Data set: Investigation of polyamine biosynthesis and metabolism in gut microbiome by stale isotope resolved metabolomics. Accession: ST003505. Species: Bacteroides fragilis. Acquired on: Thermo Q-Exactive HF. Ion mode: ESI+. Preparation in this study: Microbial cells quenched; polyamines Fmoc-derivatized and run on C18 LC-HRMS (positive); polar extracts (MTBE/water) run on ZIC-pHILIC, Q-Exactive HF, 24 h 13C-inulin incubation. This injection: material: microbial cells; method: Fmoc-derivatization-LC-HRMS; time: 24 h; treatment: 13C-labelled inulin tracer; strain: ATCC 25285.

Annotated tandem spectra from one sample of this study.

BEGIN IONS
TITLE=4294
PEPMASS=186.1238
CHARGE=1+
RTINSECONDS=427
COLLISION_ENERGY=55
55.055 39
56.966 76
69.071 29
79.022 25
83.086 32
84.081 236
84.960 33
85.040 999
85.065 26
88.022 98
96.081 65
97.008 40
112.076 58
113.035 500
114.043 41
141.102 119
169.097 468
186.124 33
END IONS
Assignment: Composition C8H16N3O2+; not identified further.
Candidates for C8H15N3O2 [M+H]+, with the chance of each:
- NCCCCC1NC(=O)CNC1=O: 0.34
- not listed: 0.66
Assigned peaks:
- 84.081 C5H10N+
- 85.040 C3H5N2O+
- 96.081 C6H10N+
- 112.076 C6H10NO+
- 113.035 C4H5N2O2+
- 141.102 C7H13N2O+
- 169.097 C8H13N2O2+
- 186.124 precursor

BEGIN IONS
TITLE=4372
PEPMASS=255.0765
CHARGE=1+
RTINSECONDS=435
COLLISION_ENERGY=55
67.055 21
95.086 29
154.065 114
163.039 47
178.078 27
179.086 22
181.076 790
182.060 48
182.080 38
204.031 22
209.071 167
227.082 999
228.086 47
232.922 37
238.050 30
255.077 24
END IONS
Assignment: Likely formula C14H10N2O3 ([M+H]+, ion C14H11N2O3+).
Candidates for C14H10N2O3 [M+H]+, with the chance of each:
- 9H-Pyrido(3,4-b)indole-3-carboxylic acid, 1-acetyl-, CC(=O)c1nc(C(=O)O)cc2c1[nH]c1ccccc12: 0.15
- O=C(O)c1cc2c([nH]c3ccccc32)c(C=CO)n1 (in silico): 0.10
- not listed: 0.75
Assigned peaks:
- 154.065 C11H8N+
- 163.039 C9H7O3+
- 181.076 C12H9N2+
- 182.060 C12H8NO+
- 209.071 C13H9N2O+
- 227.082 C13H11N2O2+
- 255.077 precursor

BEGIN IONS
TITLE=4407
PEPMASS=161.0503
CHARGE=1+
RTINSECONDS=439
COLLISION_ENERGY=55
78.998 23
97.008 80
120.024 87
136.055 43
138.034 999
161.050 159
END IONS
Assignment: No confident match or formula.

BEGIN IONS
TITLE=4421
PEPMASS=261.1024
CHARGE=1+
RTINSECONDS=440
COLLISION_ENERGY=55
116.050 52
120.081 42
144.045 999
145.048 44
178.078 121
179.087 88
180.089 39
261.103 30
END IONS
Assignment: Likely formula C17H12N2O ([M+H]+, ion C17H13N2O+).
Assigned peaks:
- 116.050 C8H6N+
- 144.045 C9H6NO+
- 178.078 C14H10+•
- 179.087 C14H11+
- 261.103 precursor

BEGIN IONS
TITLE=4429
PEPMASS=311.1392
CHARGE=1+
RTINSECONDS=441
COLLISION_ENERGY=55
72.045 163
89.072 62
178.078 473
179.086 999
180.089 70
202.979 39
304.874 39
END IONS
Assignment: Likely formula C18H18N2O3 ([M+H]+, ion C18H19N2O3+).
Candidates, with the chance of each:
- 9H-fluoren-9-ylmethyl N-(3-amino-3-oxopropyl)carbamate, NC(=O)CCNC(=O)OCC1c2ccccc2-c2ccccc21 as [M+H]+ (in silico): 0.14
- 9H-fluoren-9-ylmethyl 3-oxoazetidine-1-carboxylate, O=C1CN(C(=O)OCC2c3ccccc3-c3ccccc32)C1 as [M+NH4]+: 0.05
- not listed: 0.81
Assigned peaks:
- 72.045 C3H6NO+
- 89.072 C3H9N2O+
- 178.078 C14H10+•
- 179.086 C14H11+

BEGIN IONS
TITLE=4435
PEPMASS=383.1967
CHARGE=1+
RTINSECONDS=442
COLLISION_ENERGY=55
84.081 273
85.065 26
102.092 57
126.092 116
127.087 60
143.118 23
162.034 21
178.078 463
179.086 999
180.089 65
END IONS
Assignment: Likely formula C22H26N2O4 ([M+H]+, ion C22H27N2O4+).
Assigned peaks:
- 84.081 C5H10N+
- 102.092 C5H12NO+
- 126.092 C7H12NO+
- 127.087 C6H11N2O+
- 178.078 C14H10+•
- 179.086 C14H11+

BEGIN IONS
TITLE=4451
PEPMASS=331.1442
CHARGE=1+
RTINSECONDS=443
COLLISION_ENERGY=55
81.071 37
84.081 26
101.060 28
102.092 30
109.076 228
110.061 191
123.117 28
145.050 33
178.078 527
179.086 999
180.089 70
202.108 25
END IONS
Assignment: Likely formula C21H18N2O2 ([M+H]+, ion C21H19N2O2+).
Candidates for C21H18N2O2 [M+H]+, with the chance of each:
- 9H-fluoren-9-ylmethyl N-(pyridin-2-ylmethyl)carbamate, O=C(NCc1ccccn1)OCC1c2ccccc2-c2ccccc21: 0.48
- not listed: 0.52
Assigned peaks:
- 109.076 C6H9N2+
- 110.061 C6H8NO+
- 178.078 C14H10+•
- 179.086 C14H11+

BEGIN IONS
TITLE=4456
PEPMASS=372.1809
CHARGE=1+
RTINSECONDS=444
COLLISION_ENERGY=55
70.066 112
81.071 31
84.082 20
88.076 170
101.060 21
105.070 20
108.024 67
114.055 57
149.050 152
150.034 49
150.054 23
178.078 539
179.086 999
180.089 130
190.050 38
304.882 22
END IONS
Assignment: Composition C21H26NO5+; not identified further.
Assigned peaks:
- 70.066 C4H8N+
- 88.076 C4H10NO+
- 114.055 C5H8NO2+
- 178.078 C14H10+•
- 179.086 C14H11+

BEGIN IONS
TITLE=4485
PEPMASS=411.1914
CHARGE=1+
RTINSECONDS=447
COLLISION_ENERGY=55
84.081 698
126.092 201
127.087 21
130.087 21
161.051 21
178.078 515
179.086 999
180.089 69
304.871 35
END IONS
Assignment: Likely formula C23H26N2O5 ([M+H]+, ion C23H27N2O5+).
Candidates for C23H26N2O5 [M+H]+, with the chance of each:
- CC(=O)NCCCCC(NC(=O)OCC1c2ccccc2-c2ccccc21)C(=O)O: 0.26
- CC(=O)NC(CCCCNC(=O)OCC1c2ccccc2-c2ccccc21)C(=O)O (in silico): 0.09
- not listed: 0.65
Assigned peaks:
- 84.081 C5H10N+
- 126.092 C7H12NO+
- 178.078 C14H10+•
- 179.086 C14H11+

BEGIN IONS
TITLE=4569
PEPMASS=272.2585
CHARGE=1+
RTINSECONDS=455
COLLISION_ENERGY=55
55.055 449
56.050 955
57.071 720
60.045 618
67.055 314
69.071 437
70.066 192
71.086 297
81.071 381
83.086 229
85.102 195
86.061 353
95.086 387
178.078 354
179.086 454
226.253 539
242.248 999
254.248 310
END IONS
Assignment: Composition C16H34NO2+; not identified further.
Assigned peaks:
- 55.055 C4H7+
- 56.050 C3H6N+
- 57.071 C4H9+
- 60.045 C2H6NO+
- 67.055 C5H7+
- 69.071 C5H9+
- 70.066 C4H8N+
- 71.086 C5H11+
- 81.071 C6H9+
- 83.086 C6H11+
- 85.102 C6H13+
- 86.061 C4H8NO+
- 95.086 C7H11+
- 226.253 C15H32N+
- 242.248 C15H32NO+

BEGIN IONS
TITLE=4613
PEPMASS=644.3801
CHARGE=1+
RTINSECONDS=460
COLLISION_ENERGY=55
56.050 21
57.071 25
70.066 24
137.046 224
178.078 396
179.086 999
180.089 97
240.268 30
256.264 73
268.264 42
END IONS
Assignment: No annotation.

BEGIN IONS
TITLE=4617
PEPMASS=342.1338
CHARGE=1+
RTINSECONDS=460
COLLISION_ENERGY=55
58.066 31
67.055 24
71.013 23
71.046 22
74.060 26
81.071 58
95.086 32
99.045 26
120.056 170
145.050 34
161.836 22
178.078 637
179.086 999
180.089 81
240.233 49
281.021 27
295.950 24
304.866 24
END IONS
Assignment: Composition C19H20NO5+; not identified further.
Assigned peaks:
- 81.071 C6H9+
- 178.078 C14H10+•
- 179.086 C14H11+

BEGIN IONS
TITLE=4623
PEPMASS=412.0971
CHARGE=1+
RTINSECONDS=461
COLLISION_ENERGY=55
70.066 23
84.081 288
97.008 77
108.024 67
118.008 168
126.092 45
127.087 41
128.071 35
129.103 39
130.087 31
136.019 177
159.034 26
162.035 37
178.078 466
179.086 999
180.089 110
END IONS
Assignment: Unknown.

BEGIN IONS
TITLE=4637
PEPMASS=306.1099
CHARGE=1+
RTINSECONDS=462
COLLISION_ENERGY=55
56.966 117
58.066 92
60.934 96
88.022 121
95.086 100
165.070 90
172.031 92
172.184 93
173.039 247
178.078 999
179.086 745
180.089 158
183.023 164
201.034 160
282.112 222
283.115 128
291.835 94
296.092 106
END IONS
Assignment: Composition C17H17NNaO3+; not identified further. This ion alone may not settle the call.
Assigned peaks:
- 58.066 C3H8N+
- 95.086 C7H11+
- 165.070 C13H9+
- 178.078 C14H10+•
- 179.086 C14H11+

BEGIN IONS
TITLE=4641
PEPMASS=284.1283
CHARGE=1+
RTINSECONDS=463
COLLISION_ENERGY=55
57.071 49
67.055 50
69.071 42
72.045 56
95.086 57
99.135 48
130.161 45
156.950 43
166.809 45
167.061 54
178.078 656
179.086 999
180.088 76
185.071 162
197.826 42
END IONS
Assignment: Composition C17H18NO3+; not identified further.
Assigned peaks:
- 57.071 C4H9+
- 67.055 C5H7+
- 69.071 C5H9+
- 95.086 C7H11+
- 178.078 C14H10+•
- 179.086 C14H11+

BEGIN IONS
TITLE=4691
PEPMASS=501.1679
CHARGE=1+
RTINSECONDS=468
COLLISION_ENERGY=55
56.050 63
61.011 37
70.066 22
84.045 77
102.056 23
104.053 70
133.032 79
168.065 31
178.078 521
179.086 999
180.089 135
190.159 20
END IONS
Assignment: Composition C25H29N2O7S+; not identified further.
Assigned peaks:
- 56.050 C3H6N+
- 84.045 C4H6NO+
- 104.053 C4H10NS+
- 133.032 C5H9O2S+

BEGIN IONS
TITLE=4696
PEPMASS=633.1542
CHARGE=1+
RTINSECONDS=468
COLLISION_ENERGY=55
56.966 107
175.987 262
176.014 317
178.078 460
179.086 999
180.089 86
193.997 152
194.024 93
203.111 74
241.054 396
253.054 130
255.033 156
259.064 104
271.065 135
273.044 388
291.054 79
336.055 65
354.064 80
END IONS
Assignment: Unassigned.

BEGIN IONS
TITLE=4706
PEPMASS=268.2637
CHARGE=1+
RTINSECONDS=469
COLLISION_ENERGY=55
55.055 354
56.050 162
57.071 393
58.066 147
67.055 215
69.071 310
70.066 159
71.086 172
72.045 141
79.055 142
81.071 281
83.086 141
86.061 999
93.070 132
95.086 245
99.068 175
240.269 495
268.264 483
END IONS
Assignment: Composition C17H34NO+; not identified further.
Assigned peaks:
- 55.055 C4H7+
- 56.050 C3H6N+
- 57.071 C4H9+
- 58.066 C3H8N+
- 67.055 C5H7+
- 69.071 C5H9+
- 70.066 C4H8N+
- 71.086 C5H11+
- 72.045 C3H6NO+
- 79.055 C6H7+
- 81.071 C6H9+
- 83.086 C6H11+
- 86.061 C4H8NO+
- 93.070 C7H9+
- 95.086 C7H11+
- 240.269 C16H34N+
- 268.264 precursor

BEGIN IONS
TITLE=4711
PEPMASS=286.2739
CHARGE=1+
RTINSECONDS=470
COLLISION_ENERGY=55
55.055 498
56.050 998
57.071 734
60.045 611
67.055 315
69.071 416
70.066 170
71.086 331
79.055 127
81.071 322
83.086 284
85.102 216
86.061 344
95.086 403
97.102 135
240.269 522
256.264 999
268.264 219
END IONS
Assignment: Composition C17H36NO2+; not identified further.
Assigned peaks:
- 55.055 C4H7+
- 56.050 C3H6N+
- 57.071 C4H9+
- 60.045 C2H6NO+
- 67.055 C5H7+
- 69.071 C5H9+
- 70.066 C4H8N+
- 71.086 C5H11+
- 79.055 C6H7+
- 81.071 C6H9+
- 83.086 C6H11+
- 85.102 C6H13+
- 86.061 C4H8NO+
- 95.086 C7H11+
- 97.102 C7H13+
- 240.269 C16H34N+
- 256.264 C16H34NO+
- 268.264 C17H34NO+

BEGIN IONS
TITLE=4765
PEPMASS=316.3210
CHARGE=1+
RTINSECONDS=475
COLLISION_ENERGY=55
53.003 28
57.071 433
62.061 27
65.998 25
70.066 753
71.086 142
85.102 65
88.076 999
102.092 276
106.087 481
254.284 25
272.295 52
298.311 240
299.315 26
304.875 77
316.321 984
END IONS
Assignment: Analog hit: Lauryldiethanolamine | CCCCCCCCCCCCN(CCO)CCO | [M+H]+ | delta +42.0470 | +C3H6. Formula C19H41NO2, [M+H]+. Probably C3H6 more (longer chain); the site is not known.
Assigned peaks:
- 57.071 C4H9+
- 62.061 C2H8NO+
- 70.066 C4H8N+
- 71.086 C5H11+
- 85.102 C6H13+
- 88.076 C4H10NO+
- 102.092 C5H12NO+
- 106.087 C4H12NO2+
- 316.321 precursor
